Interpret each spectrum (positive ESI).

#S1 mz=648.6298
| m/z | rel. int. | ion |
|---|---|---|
| 153.0448 | 4 |  |
| 201.7650 | 4 |  |
| 262.2530 | 18 | C18H32N+ |
| 264.2687 | 100 | C18H34N+ |
| 282.2796 | 7 | C18H36NO+ |
| 287.1169 | 4 |  |
| 441.2917 | 7 |  |
| 442.2976 | 16 |  |
| 630.6184 | 7 | C42H80NO2+ loss of H2O |
What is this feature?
[M+H]+ of Cer 18:1;O2/24:1, C42H81NO3 (rule-based lipid annotation).

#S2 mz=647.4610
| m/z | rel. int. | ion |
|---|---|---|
| 55.9212 | 1 |  |
| 347.1775 | 4 | C20H28O3P+ |
| 385.2319 | 1 |  |
| 441.2914 | 8 |  |
| 489.3402 | 1 |  |
| 543.7415 | 1 |  |
| 591.4011 | 1 |  |
| 647.4593 | 100 | precursor |
Which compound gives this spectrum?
Ion C42H64O3P+, likely [M+H]+ of C42H63O3P; structure open. Class: Benzene and substituted derivatives. Estimated probability 0.94.
Ranked candidates for C42H63O3P [M+H]+: Irgafos 168, CC(C)(C)c1ccc(OP(Oc2ccc(C(C)(C)C)cc2C(C)(C)C)Oc2ccc(C(C)(C)C)cc2C(C)(C)C)c(C(C)(C)C)c1, p=43% | tris(3,5-ditert-butylphenyl) phosphite, CC(C)(C)c1cc(OP(Oc2cc(C(C)(C)C)cc(C(C)(C)C)c2)Oc2cc(C(C)(C)C)cc(C(C)(C)C)c2)cc(C(C)(C)C)c1, p=3% | other, p=54%

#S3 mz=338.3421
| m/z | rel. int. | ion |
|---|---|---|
| 57.0702 | 13 | C4H9+ |
| 69.0701 | 13 | C5H9+ |
| 71.0858 | 14 | C5H11+ |
| 81.0699 | 13 | C6H9+ |
| 83.0857 | 30 | C6H11+ |
| 85.1013 | 4 | C6H13+ |
| 95.0855 | 14 | C7H11+ |
| 97.1014 | 26 | C7H13+ |
| 100.0757 | 4 | C5H10NO+ |
| 107.0855 | 4 | C8H11+ |
| 109.1016 | 15 | C8H13+ |
| 111.0806 | 4 | C7H11O+ |
| 111.1171 | 19 | C8H15+ |
| 114.0918 | 9 | C6H12NO+ |
| 121.1014 | 8 | C9H13+ |
| 123.1169 | 15 | C9H15+ |
| 125.1325 | 10 | C9H17+ |
| 128.1071 | 8 | C7H14NO+ |
| 135.1164 | 15 | C10H15+ |
| 139.1118 | 4 | C9H15O+ loss of C13H29N |
| 149.1326 | 11 | C11H17+ loss of C11H27NO |
| 156.1384 | 3 | C9H18NO+ loss of C13H26 |
| 163.1487 | 9 | C12H19+ loss of C10H25NO |
| 177.1641 | 3 | C13H21+ loss of C9H23NO |
| 240.2305 | 4 |  |
| 303.3047 | 34 | C22H39+ loss of H2O + NH3 |
| 321.3154 | 36 | C22H41O+ loss of NH3 |
| 338.3419 | 100 | precursor |
Identity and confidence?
The ion is C22H44NO+. Class: Fatty Acyls. Possibly formed in the source. Estimated probability 1.00.

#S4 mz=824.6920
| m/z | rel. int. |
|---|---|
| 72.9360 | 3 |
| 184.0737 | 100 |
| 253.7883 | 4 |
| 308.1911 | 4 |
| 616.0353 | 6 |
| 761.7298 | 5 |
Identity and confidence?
Unassigned.

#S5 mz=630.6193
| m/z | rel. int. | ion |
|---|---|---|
| 143.0162 | 6 |  |
| 252.2689 | 10 | C17H34N+ |
| 264.2687 | 100 | C18H34N+ |
| 282.2794 | 10 | C18H36NO+ |
| 630.6157 | 7 | precursor |
Best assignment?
Head-group and chain ions give ceramide: Cer 18:1;O2/24:1, C42H81NO3, [M+H-H2O]+.

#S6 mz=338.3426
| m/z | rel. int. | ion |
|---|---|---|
| 57.0703 | 14 | C4H9+ |
| 69.0701 | 15 | C5H9+ |
| 71.0857 | 15 | C5H11+ |
| 81.0700 | 17 | C6H9+ |
| 83.0857 | 22 | C6H11+ |
| 85.1012 | 7 | C6H13+ |
| 95.0857 | 15 | C7H11+ |
| 97.0649 | 4 | C6H9O+ |
| 97.1014 | 29 | C7H13+ |
| 100.0760 | 10 | C5H10NO+ |
| 107.0858 | 3 | C8H11+ |
| 109.1012 | 12 | C8H13+ |
| 111.0803 | 6 | C7H11O+ |
| 111.1170 | 21 | C8H15+ |
| 114.0915 | 9 | C6H12NO+ |
| 121.1015 | 15 | C9H13+ |
| 123.1171 | 9 | C9H15+ |
| 125.1328 | 7 | C9H17+ |
| 128.1071 | 10 | C7H14NO+ |
| 135.1171 | 16 | C10H15+ |
| 137.1322 | 6 | C10H17+ |
| 149.1328 | 9 | C11H17+ loss of C11H27NO |
| 156.1383 | 3 | C9H18NO+ loss of C13H26 |
| 163.1485 | 7 | C12H19+ loss of C10H25NO |
| 170.1543 | 3 | C10H20NO+ loss of C12H24 |
| 303.3052 | 33 | C22H39+ loss of H2O + NH3 |
| 321.3156 | 39 | C22H41O+ loss of NH3 |
| 338.3420 | 100 | precursor |
What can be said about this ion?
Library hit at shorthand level: FA 22:1 amide | C22H43NO | [M+H]+. Compound class: fatty acid amide.

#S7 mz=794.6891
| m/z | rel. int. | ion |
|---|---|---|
| 252.2685 | 4 |  |
| 264.2689 | 100 | C18H34N+ |
| 282.2801 | 4 | C18H36NO+ |
| 488.5585 | 3 |  |
| 614.6201 | 9 |  |
| 616.6375 | 3 |  |
| 632.6363 | 4 |  |
What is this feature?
Ion C48H92NO7+, likely [M+H-H2O]+ of C48H93NO8; structure open. Class: Sphingolipids. Estimated probability 0.96.

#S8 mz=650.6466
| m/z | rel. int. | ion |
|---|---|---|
| 60.0447 | 11 | C2H6NO+ |
| 116.9151 | 6 |  |
| 151.8104 | 6 |  |
| 266.2835 | 7 | C18H36N+ |
| 284.2947 | 41 | C18H38NO+ |
| 302.3061 | 25 | C18H40NO2+ |
| 305.3678 | 7 |  |
| 392.1034 | 6 |  |
| 595.8691 | 7 |  |
| 614.6150 | 7 |  |
| 632.6334 | 100 | C42H82NO2+ loss of H2O |
| 650.6454 | 25 | precursor |
Which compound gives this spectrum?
The ion is C42H84NO3+. Class: Sphingolipids. Estimated probability 1.00.

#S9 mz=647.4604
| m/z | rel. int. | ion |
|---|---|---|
| 75.0860 | 1 |  |
| 91.9829 | 1 |  |
| 347.1792 | 3 | C27H23+ |
| 441.2923 | 9 |  |
| 547.7054 | 2 |  |
| 547.7878 | 1 |  |
| 591.3974 | 2 | C38H56O3P+ loss of C4H8 |
| 603.3679 | 1 |  |
| 647.4593 | 100 | precursor |
Best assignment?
Ion C42H64O3P+, likely [M+H]+ of C42H63O3P; structure open. Class: Benzene and substituted derivatives. Estimated probability 0.91.
Ranked candidates for C42H63O3P [M+H]+: Irgafos 168, CC(C)(C)c1ccc(OP(Oc2ccc(C(C)(C)C)cc2C(C)(C)C)Oc2ccc(C(C)(C)C)cc2C(C)(C)C)c(C(C)(C)C)c1, p=42% | tris(3,5-ditert-butylphenyl) phosphite, CC(C)(C)c1cc(OP(Oc2cc(C(C)(C)C)cc(C(C)(C)C)c2)Oc2cc(C(C)(C)C)cc(C(C)(C)C)c2)cc(C(C)(C)C)c1, p=3% | other, p=55%

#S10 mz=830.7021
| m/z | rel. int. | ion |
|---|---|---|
| 184.0736 | 100 | C5H15NO4P+ |
What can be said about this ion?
[M+H]+ of PC O-40:1, C48H96NO7P (rule-based lipid annotation).

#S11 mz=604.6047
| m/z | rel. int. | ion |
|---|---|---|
| 81.0408 | 4 |  |
| 83.9470 | 3 |  |
| 224.2373 | 5 | C15H30N+ |
| 236.2374 | 100 | C16H30N+ |
| 252.2695 | 7 | C17H34N+ |
| 254.2480 | 19 | C16H32NO+ |
| 257.7116 | 4 |  |
| 264.2688 | 99 | C18H34N+ |
| 273.8150 | 4 |  |
| 282.2798 | 14 | C18H36NO+ |
| 376.4224 | 3 |  |
| 402.8354 | 4 |  |
| 543.0861 | 5 |  |
| 598.1063 | 4 |  |
| 604.6002 | 8 | precursor |
What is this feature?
The ion is C40H78NO2+. Estimated probability 0.99.

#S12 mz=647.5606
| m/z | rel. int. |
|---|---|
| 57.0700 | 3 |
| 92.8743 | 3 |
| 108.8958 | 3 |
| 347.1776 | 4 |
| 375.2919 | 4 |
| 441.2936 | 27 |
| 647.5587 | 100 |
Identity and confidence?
No annotation.

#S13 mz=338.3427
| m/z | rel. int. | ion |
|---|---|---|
| 57.0701 | 10 | C4H9+ |
| 67.0544 | 4 | C5H7+ |
| 69.0700 | 13 | C5H9+ |
| 71.0858 | 12 | C5H11+ |
| 81.0699 | 14 | C6H9+ |
| 83.0857 | 26 | C6H11+ |
| 85.1011 | 9 | C6H13+ |
| 95.0857 | 15 | C7H11+ |
| 97.1013 | 29 | C7H13+ |
| 100.0757 | 9 | C5H10NO+ |
| 109.1015 | 14 | C8H13+ |
| 111.1169 | 18 | C8H15+ |
| 114.0917 | 13 | C6H12NO+ |
| 121.1013 | 12 | C9H13+ |
| 123.1168 | 8 | C9H15+ |
| 125.0962 | 7 | C8H13O+ |
| 125.1326 | 10 | C9H17+ |
| 128.1071 | 9 | C7H14NO+ |
| 135.1169 | 14 | C10H15+ |
| 139.1122 | 4 | C9H15O+ loss of C13H29N |
| 142.1232 | 9 | C8H16NO+ loss of C14H28 |
| 149.1326 | 12 | C11H17+ loss of C11H27NO |
| 163.1482 | 6 | C12H19+ loss of C10H25NO |
| 177.1640 | 7 | C13H21+ loss of C9H23NO |
| 226.2171 | 4 | C14H28NO+ loss of C8H16 |
| 303.3049 | 33 | C22H39+ loss of H2O + NH3 |
| 321.3152 | 40 | C22H41O+ loss of NH3 |
| 338.3417 | 100 | precursor |
Which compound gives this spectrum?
C22H43NO, seen as [M+H]+: FA 22:1 amide.

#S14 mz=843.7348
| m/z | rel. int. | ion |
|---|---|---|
| 184.0736 | 100 | C5H15NO4P+ |
| 543.8895 | 3 |  |
| 789.9025 | 3 |  |
Identity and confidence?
Fragments are those of a sphingomyelin. Mass fits SM 44:1;O2, C49H99N2O6P, as [M+H]+. Only the total of carbons and double bonds is known.

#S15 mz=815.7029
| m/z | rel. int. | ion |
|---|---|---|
| 184.0735 | 100 | C5H15NO4P+ |
| 264.2693 | 5 | C18H34N+ |
| 265.2730 | 5 |  |
Best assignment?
Fragments are those of a sphingomyelin. Mass fits SM 42:1;O2, C47H95N2O6P, as [M+H]+.

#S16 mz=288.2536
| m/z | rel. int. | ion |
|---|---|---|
| 88.0758 | 50 | C4H10NO+ |
| 106.0863 | 100 | C4H12NO2+ loss of C12H22O |
| 227.2007 | 21 | C14H27O2+ loss of C2H7NO |
| 288.2538 | 24 | precursor |
Identity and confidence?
Neutral formula C16H33NO3 ([M+H]+); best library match Lauryl diethanolamide, SMILES CCCCCCCCCCCC(=O)N(CCO)CCO. Branching and double-bond position are not determined by this spectrum. Belongs to Fatty Acyls.

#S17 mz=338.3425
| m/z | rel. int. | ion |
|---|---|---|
| 57.0703 | 13 | C4H9+ |
| 67.0544 | 4 | C5H7+ |
| 69.0701 | 12 | C5H9+ |
| 71.0857 | 8 | C5H11+ |
| 81.0700 | 11 | C6H9+ |
| 83.0856 | 26 | C6H11+ |
| 85.1013 | 8 | C6H13+ |
| 95.0859 | 15 | C7H11+ |
| 97.1014 | 28 | C7H13+ |
| 100.0758 | 7 | C5H10NO+ |
| 109.1017 | 14 | C8H13+ |
| 111.0806 | 7 | C7H11O+ |
| 111.1170 | 14 | C8H15+ |
| 114.0916 | 10 | C6H12NO+ |
| 121.1014 | 13 | C9H13+ |
| 123.1169 | 7 | C9H15+ |
| 125.0968 | 6 | C8H13O+ |
| 125.1329 | 6 | C9H17+ |
| 128.1071 | 9 | C7H14NO+ |
| 135.1170 | 14 | C10H15+ |
| 139.1115 | 4 | C9H15O+ loss of C13H29N |
| 149.1329 | 9 | C11H17+ loss of C11H27NO |
| 156.1389 | 6 | C9H18NO+ loss of C13H26 |
| 163.1481 | 6 | C12H19+ loss of C10H25NO |
| 170.1541 | 4 | C10H20NO+ loss of C12H24 |
| 303.3050 | 34 | C22H39+ loss of H2O + NH3 |
| 321.3156 | 36 | C22H41O+ loss of NH3 |
| 338.3423 | 100 | precursor |
Which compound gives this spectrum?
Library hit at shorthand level: FA 22:1 amide | C22H43NO | [M+H]+. Compound class: fatty acid amide.

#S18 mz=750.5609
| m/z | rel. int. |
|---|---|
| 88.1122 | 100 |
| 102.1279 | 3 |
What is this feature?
No annotation.

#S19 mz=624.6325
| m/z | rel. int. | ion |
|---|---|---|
| 253.2336 | 12 |  |
| 266.2852 | 25 | C18H36N+ |
| 284.2944 | 92 | C18H38NO+ |
| 302.3059 | 68 | C18H40NO2+ |
| 340.3557 | 19 |  |
| 366.6952 | 11 |  |
| 406.8120 | 24 |  |
| 493.9595 | 13 |  |
| 597.6744 | 12 |  |
| 606.6186 | 100 | C40H80NO2+ loss of H2O |
| 624.6290 | 48 | precursor |
What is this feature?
C40H81NO3, [M+H]+: Cer 40:0;O2 or an isomer (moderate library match).

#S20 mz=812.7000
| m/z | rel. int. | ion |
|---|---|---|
| 184.0733 | 3 |  |
| 252.2685 | 8 | C17H34N+ |
| 264.2403 | 3 |  |
| 264.2688 | 100 | C18H34N+ |
| 282.2789 | 9 | C18H36NO+ |
| 614.6204 | 9 |  |
| 632.6356 | 18 | C42H82NO2+ loss of C6H12O6 |
| 794.6870 | 4 |  |
What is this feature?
Lipid: HexCer 18:1;O2/24:0 (C48H93NO8, [M+H]+).

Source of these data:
Source: Homo sapiens
Mass spectrometer: Thermo Q Exactive Orbitrap
Material: LNCaP AI cells
Extract: butanol-methanol (1:1)
Method: positive polarity, reversed-phase C18
Strain: LNCaP AI
Run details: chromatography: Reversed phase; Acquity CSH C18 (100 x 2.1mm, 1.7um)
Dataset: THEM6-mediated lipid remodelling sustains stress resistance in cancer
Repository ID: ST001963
